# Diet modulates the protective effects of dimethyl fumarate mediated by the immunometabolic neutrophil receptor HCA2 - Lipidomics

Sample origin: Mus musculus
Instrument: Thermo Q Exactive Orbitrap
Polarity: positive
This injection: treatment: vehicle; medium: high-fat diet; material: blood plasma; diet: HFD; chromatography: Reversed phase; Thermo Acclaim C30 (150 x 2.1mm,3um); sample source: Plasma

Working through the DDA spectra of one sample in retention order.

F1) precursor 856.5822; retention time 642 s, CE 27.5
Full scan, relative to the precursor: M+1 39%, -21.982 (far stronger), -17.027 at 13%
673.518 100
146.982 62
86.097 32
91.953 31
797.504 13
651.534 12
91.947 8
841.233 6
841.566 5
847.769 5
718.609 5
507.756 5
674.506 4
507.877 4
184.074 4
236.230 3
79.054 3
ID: Lipid PC 40:6 (C48H84NO8P, [M+Na]+); chains and positions are not fixed. This ion alone may not settle the call.

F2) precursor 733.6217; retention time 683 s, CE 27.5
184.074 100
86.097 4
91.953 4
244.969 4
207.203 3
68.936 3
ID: SM 36:0;O2, C41H85N2O6P, [M+H]+; sphingomyelin by its class-specific fragments. Only the total of carbons and double bonds is known.

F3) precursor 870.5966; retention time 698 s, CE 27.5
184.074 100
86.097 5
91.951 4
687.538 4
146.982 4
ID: Composition C49H86NNaO8P+; not identified further. Likely class: Glycerophospholipids. This ion alone may not settle the call.

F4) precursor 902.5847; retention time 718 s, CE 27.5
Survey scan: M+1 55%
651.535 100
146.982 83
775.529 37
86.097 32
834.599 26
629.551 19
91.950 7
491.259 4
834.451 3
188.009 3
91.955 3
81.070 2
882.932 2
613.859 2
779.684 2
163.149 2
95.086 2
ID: No confident match or formula.

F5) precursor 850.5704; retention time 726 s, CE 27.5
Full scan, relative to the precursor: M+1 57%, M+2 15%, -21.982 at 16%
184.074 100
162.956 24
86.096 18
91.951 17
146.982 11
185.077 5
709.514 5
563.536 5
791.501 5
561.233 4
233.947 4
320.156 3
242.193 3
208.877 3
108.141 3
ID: Lipid PC 38:3 (C46H86NO8P, [M+K]+); chains and positions are not fixed. This ion alone may not settle the call.

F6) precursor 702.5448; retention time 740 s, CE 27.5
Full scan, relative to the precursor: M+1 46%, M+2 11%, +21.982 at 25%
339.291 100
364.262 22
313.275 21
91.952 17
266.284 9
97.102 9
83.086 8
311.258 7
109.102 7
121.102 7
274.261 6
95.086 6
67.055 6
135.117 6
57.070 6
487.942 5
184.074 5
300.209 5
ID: Fragment formulas: 339.291 C21H39O3+, 313.275 C19H37O3+, 311.258 C19H35O3+, 266.284 C18H36N+, 97.102 C7H13+, 83.086 C6H11+. Likely formula C39H76NO7P ([M+H]+, ion C39H77NO7P+). Likely class: Glycerophospholipids.

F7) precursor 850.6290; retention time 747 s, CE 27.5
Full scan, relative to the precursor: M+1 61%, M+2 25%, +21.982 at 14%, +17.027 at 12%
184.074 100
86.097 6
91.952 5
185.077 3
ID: Peaks explained: 184.074 C5H15NO4P+, 86.097 C5H12N+. Composition C49H89NO8P+; not identified further. Likely class: Glycerophospholipids.

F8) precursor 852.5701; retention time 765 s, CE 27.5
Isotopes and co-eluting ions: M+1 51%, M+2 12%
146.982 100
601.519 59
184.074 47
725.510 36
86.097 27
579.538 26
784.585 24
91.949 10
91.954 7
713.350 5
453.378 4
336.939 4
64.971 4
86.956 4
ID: No confident match or formula.

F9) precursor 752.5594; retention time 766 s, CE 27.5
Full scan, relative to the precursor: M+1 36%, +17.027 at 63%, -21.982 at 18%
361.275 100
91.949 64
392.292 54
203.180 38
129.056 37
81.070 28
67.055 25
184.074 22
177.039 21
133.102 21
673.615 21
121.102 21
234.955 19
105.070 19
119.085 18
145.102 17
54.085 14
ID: Composition C43H79NO7P+; not identified further. Likely class: Glycerophospholipids.

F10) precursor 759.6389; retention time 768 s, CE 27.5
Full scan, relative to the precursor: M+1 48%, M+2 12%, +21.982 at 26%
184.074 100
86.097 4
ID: Lipid SM 38:1;O2 (C43H87N2O6P, [M+H]+); chains and positions are not fixed.

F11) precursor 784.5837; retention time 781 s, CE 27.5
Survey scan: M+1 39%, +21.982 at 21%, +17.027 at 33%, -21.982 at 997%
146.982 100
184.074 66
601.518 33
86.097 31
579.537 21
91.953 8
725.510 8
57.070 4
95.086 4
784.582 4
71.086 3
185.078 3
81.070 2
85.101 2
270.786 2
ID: Peaks explained: 725.510 C39H75NaO8P+, 146.982 C2H5NaO4P+, 86.097 C5H12N+. Best ion formula, uncertain: C42H84NNaO8P+. Likely class: Glycerophospholipids.

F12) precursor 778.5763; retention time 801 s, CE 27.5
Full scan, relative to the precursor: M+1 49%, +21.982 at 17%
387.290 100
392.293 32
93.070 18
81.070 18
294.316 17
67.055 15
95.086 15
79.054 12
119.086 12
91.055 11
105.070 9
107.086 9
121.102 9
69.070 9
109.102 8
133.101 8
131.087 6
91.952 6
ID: Assigned ions: 387.290 C25H39O3+, 93.070 C7H9+. Likely formula C45H80NO7P ([M+H]+, ion C45H81NO7P+). Likely class: Glycerophospholipids.

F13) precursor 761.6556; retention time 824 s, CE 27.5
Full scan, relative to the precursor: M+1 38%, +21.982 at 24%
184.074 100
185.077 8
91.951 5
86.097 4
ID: Assigned ions: 184.074 C5H15NO4P+, 86.097 C5H12N+. SM 38:0;O2, C43H89N2O6P, [M+H]+; sphingomyelin by its class-specific fragments.

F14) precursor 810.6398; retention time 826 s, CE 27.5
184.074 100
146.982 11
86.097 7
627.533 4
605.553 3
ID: Main product ions: 627.533 C41H71O4+, 184.074 C5H15NO4P+, 86.097 C5H12N+. Composition C47H89NO7P+; not identified further. Likely class: Glycerophospholipids.

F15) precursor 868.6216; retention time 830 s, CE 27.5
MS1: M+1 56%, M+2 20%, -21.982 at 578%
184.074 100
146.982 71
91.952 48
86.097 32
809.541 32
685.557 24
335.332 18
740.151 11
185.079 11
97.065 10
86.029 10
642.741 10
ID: Composition C50H88NNaO7P+; not identified further. Likely class: Glycerophospholipids. This ion alone may not settle the call.

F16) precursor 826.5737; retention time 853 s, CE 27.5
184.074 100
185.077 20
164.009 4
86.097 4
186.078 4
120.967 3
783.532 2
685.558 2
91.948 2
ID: Composition C47H82NNaO7P+; not identified further. Likely class: Glycerophospholipids. This ion alone may not settle the call.

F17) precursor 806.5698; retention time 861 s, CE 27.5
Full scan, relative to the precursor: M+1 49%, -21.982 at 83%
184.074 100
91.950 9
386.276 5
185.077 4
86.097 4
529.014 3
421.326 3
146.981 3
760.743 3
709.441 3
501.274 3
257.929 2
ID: Lipid PC 38:6 (C46H80NO8P, [M+H]+); chains and positions are not fixed.

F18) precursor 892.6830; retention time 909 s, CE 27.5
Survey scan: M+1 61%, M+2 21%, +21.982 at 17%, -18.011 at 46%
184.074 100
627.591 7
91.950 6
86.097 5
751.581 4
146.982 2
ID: Lipid PC 44:5 (C52H94NO8P, [M+H]+); chains and positions are not fixed.

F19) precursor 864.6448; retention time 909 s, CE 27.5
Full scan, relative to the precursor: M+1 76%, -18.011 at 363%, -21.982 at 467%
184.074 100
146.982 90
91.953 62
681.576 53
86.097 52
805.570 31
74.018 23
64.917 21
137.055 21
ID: Composition C48H92NNaO8P+; not identified further. This ion alone may not settle the call.

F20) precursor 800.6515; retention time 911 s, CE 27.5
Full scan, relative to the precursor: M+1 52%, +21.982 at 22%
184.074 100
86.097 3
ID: Likely formula C46H90NO7P ([M+H]+, ion C46H91NO7P+). Likely class: Glycerophospholipids.

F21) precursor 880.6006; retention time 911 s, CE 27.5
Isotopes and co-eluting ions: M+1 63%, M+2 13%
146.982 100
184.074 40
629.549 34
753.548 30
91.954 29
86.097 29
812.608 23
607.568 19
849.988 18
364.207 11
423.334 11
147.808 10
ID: Not annotated.

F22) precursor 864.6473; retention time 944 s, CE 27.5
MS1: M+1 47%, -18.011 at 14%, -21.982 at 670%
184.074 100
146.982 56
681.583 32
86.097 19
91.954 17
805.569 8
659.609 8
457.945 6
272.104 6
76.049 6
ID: Composition C48H92NNaO8P+; not identified further. This ion alone may not settle the call.

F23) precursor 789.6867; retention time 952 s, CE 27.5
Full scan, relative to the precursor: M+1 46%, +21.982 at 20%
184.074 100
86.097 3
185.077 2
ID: Likely formula C45H93N2O6P ([M+H]+, ion C45H94N2O6P+). Likely class: Sphingolipids.

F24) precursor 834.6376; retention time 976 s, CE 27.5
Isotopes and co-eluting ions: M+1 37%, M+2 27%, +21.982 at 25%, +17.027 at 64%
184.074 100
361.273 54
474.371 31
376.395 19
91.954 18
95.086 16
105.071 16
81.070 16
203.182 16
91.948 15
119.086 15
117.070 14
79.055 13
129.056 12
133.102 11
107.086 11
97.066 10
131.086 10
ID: Main product ions: 474.371 C26H53NO4P+, 376.395 C26H50N+, 361.273 C23H37O3+, 184.074 C5H15NO4P+. Composition C49H89NO7P+; not identified further. Likely class: Glycerophospholipids.

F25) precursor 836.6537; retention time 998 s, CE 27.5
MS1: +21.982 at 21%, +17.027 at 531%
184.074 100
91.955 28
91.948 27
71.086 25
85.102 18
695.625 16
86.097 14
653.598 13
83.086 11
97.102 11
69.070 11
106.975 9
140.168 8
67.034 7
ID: Fragment formulas: 184.074 C5H15NO4P+, 97.102 C7H13+, 86.097 C5H12N+, 85.102 C6H13+, 83.086 C6H11+, 71.086 C5H11+. The ion is best explained as C49H91NO7P+.

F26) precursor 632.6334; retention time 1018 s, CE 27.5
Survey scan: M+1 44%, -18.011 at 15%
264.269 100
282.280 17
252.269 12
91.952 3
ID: Fragment formulas: 282.280 C18H36NO+, 264.269 C18H34N+, 252.269 C17H34N+. Composition C42H82NO2+; not identified further. Likely class: Sphingolipids.

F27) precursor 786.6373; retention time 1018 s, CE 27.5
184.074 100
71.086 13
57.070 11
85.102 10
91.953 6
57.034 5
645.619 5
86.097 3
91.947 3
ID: Fragments: 184.074 C5H15NO4P+, 85.102 C6H13+, 71.086 C5H11+, 57.070 C4H9+. Composition C45H89NO7P+; not identified further.

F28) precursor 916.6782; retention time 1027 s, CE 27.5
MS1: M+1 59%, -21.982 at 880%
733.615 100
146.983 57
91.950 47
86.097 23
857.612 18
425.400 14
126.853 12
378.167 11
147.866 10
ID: Lipid PC 44:4 (C52H96NO8P, [M+Na]+); chains and positions are not fixed. This ion alone may not settle the call.

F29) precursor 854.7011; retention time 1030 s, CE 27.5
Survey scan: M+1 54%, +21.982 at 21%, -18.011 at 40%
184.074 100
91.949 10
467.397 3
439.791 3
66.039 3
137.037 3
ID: Lipid: PC O-42:3 (C50H96NO7P, [M+H]+).
